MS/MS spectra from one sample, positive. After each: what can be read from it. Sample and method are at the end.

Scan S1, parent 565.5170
57.0694	100	C4H9+
95.0847	75	C7H11+
71.0849	69	C5H11+
565.5146	64	C36H69O4+ (precursor)
81.0692	46	C6H9+
85.1005	44	C6H13+
109.1003	41	C8H13+
83.0848	38	C6H11+
282.2772	25
69.0693	25	C5H9+
67.0536	24	C5H7+
310.3078	23
97.1002	20	C7H13+
123.1162	16	C9H15+
55.0539	11	C4H7+
111.1158	11	C8H15+
137.1318	11	C10H17+
281.2934	8
80.0828	5
Assignment: Ion formula probably C36H69O4+. Eluted at 14.1 min.

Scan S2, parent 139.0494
121.0386	100	C6H5N2O+ (H2O lost)
93.0439	56	C5H5N2+ (CH2O2 lost)
111.0223	47
125.0379	23
139.0506	18	C6H7N2O2+ (precursor)
66.0332	10	C4H4N+ (C2H3NO2 lost)
97.0069	10
55.0537	9	C4H7+ (C2N2O2 lost)
97.0639	9
93.0691	8
95.0595	8	C5H7N2+ (CO2 lost)
60.9572	8
79.0534	8
74.9726	6
78.9963	5
93.0120	5
67.0535	5	C5H7+ (CN2O2 lost)
95.0483	5
69.0693	4
68.0489	4	C4H6N+ (C2HNO2 lost)
55.0175	4
83.0485	4
95.0846	4
111.0792	4
74.9303	4
92.9831	3
91.0536	3
69.0329	3
Assignment: C6H7N2O2+; most likely C6H6N2O2 as [M+H]+. No structure assigned. Estimated probability 0.99. Eluted at 14.1 min.
Candidates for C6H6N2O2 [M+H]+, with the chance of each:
Urocanic acid, O=C(O)C=Cc1cnc[nH]1 19%
1H-1,4-diazepine-6-carboxylic acid, O=C(O)C1=CNC=CN=C1 11%
2-(1H-pyrimidin-6-ylidene)acetic acid, O=C(O)C=C1C=CN=CN1 5%
other 65%

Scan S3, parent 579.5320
57.0693	100	C4H9+
71.0847	81	C5H11+
579.5310	58	C37H71O4+ (precursor)
95.0845	54	C7H11+
85.1002	50	C6H13+
81.0690	31	C6H9+
109.1000	30	C8H13+
83.0846	27	C6H11+
97.1001	22	C7H13+
67.0535	21	C5H7+
69.0691	18	C5H9+
327.0763	17
123.1157	14	C9H15+
55.0536	12	C4H7+
111.1156	9	C8H15+
239.2352	8	C16H31O+
453.2162	6
137.1314	6	C10H17+
267.2664	5	C18H35O+
99.1159	3
73.0460	3
125.1315	2
113.1307	2
85.0640	2
221.2255	2
91.0564	2
93.0685	2
395.0477	2
Assignment: Ion formula C37H71O4+; adduct and structure open. Estimated probability 1.00. Eluted at 14.2 min.

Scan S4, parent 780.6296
104.1061	100	C5H14NO+
132.1007	23	C6H14NO2+
780.6306	22	C46H86NO8+ (precursor)
60.0804	8	C3H10N+
86.0956	6	C5H12N+
73.0279	5	C3H5O2+
348.6779	5
178.1059	4	C7H16NO4+
Assignment: C46H86NO8+; most likely C46H86NO8 as [M]+. No structure assigned. Estimated probability 0.90. Eluted at 14.3 min.

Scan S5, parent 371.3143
129.0536	100	C6H9O3+
101.0588	70	C5H9O2+
111.0431	68	C6H7O2+
147.0642	35	C6H11O4+
71.0849	34	C5H11+
57.0694	34	C4H9+
91.0566	29
73.0461	22
285.0083	20
107.0514	14
55.0538	11	C4H7+
83.0484	10	C5H7O+
143.0693	8
282.9911	4
268.9771	4
355.0703	3
299.0586	3
90.9763	3
152.8326	2
83.0847	2
287.1302	2
90.0757	2
109.1002	2
Assignment: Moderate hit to Di(2-ethylhexyl) adipate, CCCCC(CC)COC(=O)CCCCC(=O)OCC(CC)CCCC; C22H42O4 as [M+H]+. The formula is firmer than the structure. Eluted at 14.5 min.

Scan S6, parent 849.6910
849.6890	100	C53H94NaO6+ (precursor)
81.0691	42	C6H9+
95.0846	32	C7H11+
67.0536	27	C5H7+
57.0693	23	C4H9+
109.1002	17	C8H13+
569.4529	17	C37H61O4+
71.0848	16	C5H11+
69.0695	14	C5H9+
547.4684	13	C35H63O4+
83.0848	11	C6H11+
97.1007	10	C7H13+
123.1163	9	C9H15+
133.1006	8	C10H13+
621.4839	8
93.0692	8	C7H9+
135.1163	7	C10H15+
122.9447	7
55.0539	7	C4H7+
79.0539	7	C6H7+
581.6769	7
107.0152	6
110.0557	6
69.0601	6
Assignment: Ion formula probably C53H94NaO6+. Eluted at 14.6 min.

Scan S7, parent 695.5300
554.5112	100	C34H68NO4+ (C2H8NO4P lost)
328.2823	38	C19H38NO3+
252.2665	13	C17H34N+
95.0844	12	C7H11+
81.0690	11	C6H9+
310.2720	11	C19H36NO2+
109.0999	6	C8H13+
55.0538	6	C4H7+
270.2782	6	C17H36NO+
76.0388	6	C2H6NO2+
67.0535	5	C5H7+
97.1001	5	C7H13+
83.0848	5	C6H11+
71.0846	4
69.0693	4
60.0436	4
100.0385	3
306.8499	3
630.7885	3
373.8663	3
176.9323	3
250.2926	3
118.0484	3
76.0437	3
Assignment: C36H76N2O8P+; most likely C36H72NO8P as [M+NH4]+. No structure assigned. Class: Glycerophospholipids. Estimated probability 0.90. Eluted at 15.1 min.

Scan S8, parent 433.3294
71.0849	100	C5H11+
85.1004	70	C6H13+
57.0694	66	C4H9+
149.0222	57	C8H5O3+
98.9832	5
163.0380	3
181.0488	3
167.0328	2
99.1159	2
418.9924	1
Assignment: Ion formula C27H45O4+; adduct and structure open. Class: Benzene and substituted derivatives. Estimated probability 1.00. Eluted at 15.4 min.

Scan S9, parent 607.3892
495.2628	100	C30H40O4P+ (C8H16 lost)
439.2007	69	C26H32O4P+ (C12H24 lost)
383.1388	56	C22H24O4P+
327.0764	35
551.3259	31	C34H48O4P+ (C4H8 lost)
57.0693	24	C4H9+
607.3875	5	C38H56O4P+ (precursor)
251.0453	4
95.0846	4
439.1315	3
55.0278	3
55.0308	2
147.1154	2
495.3511	2
307.1083	2
97.1002	2
85.1004	2
321.3192	2
181.0702	2
556.4863	2
80.9469	1
101.9558	1
109.0997	1
Assignment: C38H56O4P+; most likely C38H55O4P as [M+H]+. No structure assigned. Estimated probability 0.97. Eluted at 15.7 min.
Candidates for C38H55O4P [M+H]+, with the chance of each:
CC(C)(C)c1ccc(OP(=O)(Oc2ccc(C(C)(C)C)cc2C(C)(C)C)Oc2ccc(C(C)(C)C)cc2C(C)(C)C)cc1 (in silico) 15%
(2-tert-butylphenyl) bis(2,4-ditert-butylphenyl) phosphate, CC(C)(C)c1ccc(OP(=O)(Oc2ccccc2C(C)(C)C)Oc2ccc(C(C)(C)C)cc2C(C)(C)C)c(C(C)(C)C)c1 14%
other 71%

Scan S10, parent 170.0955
170.0955	100	C12H12N+ (precursor)
93.0565	65	C6H7N+•
92.0487	35	C6H6N+ (C6H6 lost)
110.0705	5
65.0378	5	C5H5+ (C7H7N lost)
156.0401	4
153.0686	4	C12H9+ (NH3 lost)
152.0610	3
155.0843	2
128.0605	2
107.9434	2
Assignment: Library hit: Diphenylamine; C12H11N; [M+H]+; c1ccc(Nc2ccccc2)cc1. Eluted at 15.7 min.

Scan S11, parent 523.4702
57.0694	100	C4H9+
523.4693	84	C33H63O4+ (precursor)
71.0849	78	C5H11+
95.0847	73	C7H11+
85.1004	45	C6H13+
81.0691	41	C6H9+
109.1002	33	C8H13+
69.0693	25	C5H9+
97.1004	24	C7H13+
83.0848	23	C6H11+
67.0537	21	C5H7+
123.1156	17	C9H15+
55.0537	14	C4H7+
211.2043	14	C14H27O+
111.1158	11	C8H15+
239.2359	9	C16H31O+
137.1320	9	C10H17+
287.3085	5
76.8902	5
146.8982	5
163.9986	5
184.7973	5
168.8051	5
Assignment: Ion formula C33H63O4+; adduct and structure open. Class: Glycerolipids. Estimated probability 1.00. Eluted at 16.0 min.

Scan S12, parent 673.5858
305.2434	100	C18H34NaO2+
673.5851	72	C45H78NaO2+ (precursor)
369.3491	18	C27H45+
147.1157	11	C11H15+
161.1310	11	C12H17+
95.0846	8	C7H11+
109.1000	7	C8H13+
135.1157	7	C10H15+
81.0688	6	C6H9+
149.1316	6	C11H17+
83.0847	5	C6H11+
69.0692	5	C5H9+
215.1786	5	C16H23+
175.1464	5	C13H19+
97.1001	4
119.0848	4
259.2405	4
71.0849	4
111.1157	4
57.0694	3
107.0845	3
121.1006	3
133.1001	3
243.2091	3
123.1159	3
93.0691	2
125.9900	2
Assignment: C45H78NaO2+; most likely C45H78O2 as [M+Na]+. No structure assigned. Class: Steroids and steroid derivatives. Estimated probability 0.94. Eluted at 16.1 min.

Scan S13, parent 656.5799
439.3758	100	C27H51O4+
57.0693	41	C4H9+
95.0845	33	C7H11+
183.1729	32	C12H23O+
109.1001	27	C8H13+
71.0847	23	C5H11+
85.1003	19	C6H13+
83.0846	12	C6H11+
81.0690	12	C6H9+
311.1243	7
67.0535	6	C5H7+
97.1001	6	C7H13+
123.1154	5	C9H15+
411.3439	3
55.0537	3
165.1627	3
69.0692	2
249.1445	2
310.8176	2
97.1070	2
310.7781	2
125.1307	2
218.8147	1
71.9349	1
99.1160	1
Assignment: Lipid: TG 36:0 (C39H74O6, [M+NH4]+). Eluted at 16.9 min.

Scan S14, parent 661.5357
661.5349	100	C39H74NaO6+ (precursor)
57.0693	33	C4H9+
95.0845	30	C7H11+
439.3753	30	C27H51O4+
71.0847	28	C5H11+
85.1003	22	C6H13+
411.3446	21	C25H47O4+
461.3579	20	C27H50NaO4+
109.1001	18	C8H13+
81.0691	16	C6H9+
433.3272	14	C25H46NaO4+
183.1726	14	C12H23O+
467.4076	14	C29H55O4+ (C10H19NaO2 lost)
83.0846	11	C6H11+
155.1415	11	C10H19O+
67.0536	8	C5H7+
489.3884	8	C29H54NaO4+ (C10H20O2 lost)
97.1003	6	C7H13+
123.1153	4	C9H15+
232.9274	4
336.8805	4
211.2043	3	C14H27O+
250.9345	3
232.8750	3
292.0935	3
327.2608	3
380.6978	3
135.0440	3
Assignment: Ion formula probably C39H74NaO6+. Eluted at 17.3 min.

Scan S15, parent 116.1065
70.0645	100	C4H8N+ (C2H6O lost)
116.1060	40	C6H14NO+ (precursor)
58.0646	32	C3H8N+ (C3H6O lost)
59.0724	20
51.9395	17
56.0490	13	C3H6N+ (C3H8O lost)
74.0957	10	C4H12N+ (C2H2O lost)
84.0437	7
88.0750	4
71.0484	4
84.0799	3
84.9591	3
56.9644	3
101.0822	2
86.0595	2
89.0378	2
99.0435	2
55.0540	2
72.0802	1
91.1175	1
56.9674	1
86.0957	1
Assignment: Ion formula C6H14NO+; adduct and structure open. Estimated probability 1.00. Eluted at 17.7 min.

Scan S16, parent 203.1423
203.1419	100	C14H19O+ (precursor)
170.1078	34	C13H14+•
185.1314	32	C14H17+ (H2O lost)
84.9589	31
55.0537	20	C4H7+ (C10H12O lost)
188.1183	18	C13H16O+•
56.9643	17
130.9803	16
188.9999	16
119.0847	14	C9H11+ (C5H8O lost)
133.1001	14	C10H13+ (C4H6O lost)
105.0689	13	C8H9+ (C6H10O lost)
188.9226	12
161.0951	12	C11H13O+ (C3H6 lost)
144.9967	11
174.9848	11
91.0536	10	C7H7+ (C7H12O lost)
188.8947	9
173.0941	9	C12H13O+ (C2H6 lost)
147.1160	8	C11H15+ (C3H4O lost)
117.0693	8	C9H9+ (C5H10O lost)
157.1005	8	C12H13+ (C2H6O lost)
79.0534	8	C6H7+ (C8H12O lost)
67.0534	7	C5H7+ (C9H12O lost)
116.9652	7
83.0845	7	C6H11+ (C8H8O lost)
161.0591	7
108.9405	7
Assignment: Ion formula C14H19O+; adduct and structure open. Estimated probability 0.99. Eluted at 17.9 min.
Candidates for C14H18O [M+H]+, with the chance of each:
Jasminaldehyde, CCCCCC(C=O)=Cc1ccccc1 28%
CC1=CC(=C2CCCC2C)C=C(C)C1=O 3%
other 69%

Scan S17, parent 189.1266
189.1262	100	C13H17O+ (precursor)
171.1156	51	C13H15+ (H2O lost)
156.0920	42	C12H12+•
133.1000	33	C10H13+ (C3H4O lost)
105.0688	27	C8H9+ (C5H8O lost)
119.0847	24	C9H11+ (C4H6O lost)
91.0536	18	C7H7+ (C6H10O lost)
143.0843	18	C11H11+ (C2H6O lost)
56.9643	17
55.0539	14	C4H7+ (C9H10O lost)
146.9928	14
84.9591	14
161.0961	13
130.9807	13
174.1020	13	C12H14O+•
69.0694	12	C5H9+ (C8H8O lost)
117.0689	10	C9H9+ (C4H8O lost)
81.0692	9	C6H9+ (C7H8O lost)
128.0614	9	C10H8+•
67.0537	9	C5H7+ (C8H10O lost)
95.0845	9	C7H11+ (C6H6O lost)
83.0848	9	C6H11+ (C7H6O lost)
132.9777	8
176.9684	7
131.0838	7	C10H11+ (C3H6O lost)
171.0786	7
133.0646	7	C9H9O+ (C4H8 lost)
144.9973	7
Assignment: Ion formula C13H17O+; adduct and structure open. Estimated probability 1.00. Eluted at 18.1 min.

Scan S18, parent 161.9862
127.0172	100	C6H6ClN+•
161.9858	55	C6H6Cl2N+ (precursor)
84.9588	21
53.9386	18
89.9595	7
82.9405	6
106.0719	6
56.9643	6
117.9783	5
152.9534	5
Assignment: C6H6Cl2N+; most likely C6H5Cl2N as [M+H]+. No structure assigned. Estimated probability 0.98. Eluted at 21.9 min.
Candidates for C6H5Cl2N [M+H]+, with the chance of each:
3,4-dichloroaniline, Nc1ccc(Cl)c(Cl)c1 30%
2,5-Dichloroaniline, Nc1cc(Cl)ccc1Cl 4%
other 66%

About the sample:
Instrument: Orbitrap Fusion Lumos
Run type: blank
Method: C18 HSS T3, positive mode
Data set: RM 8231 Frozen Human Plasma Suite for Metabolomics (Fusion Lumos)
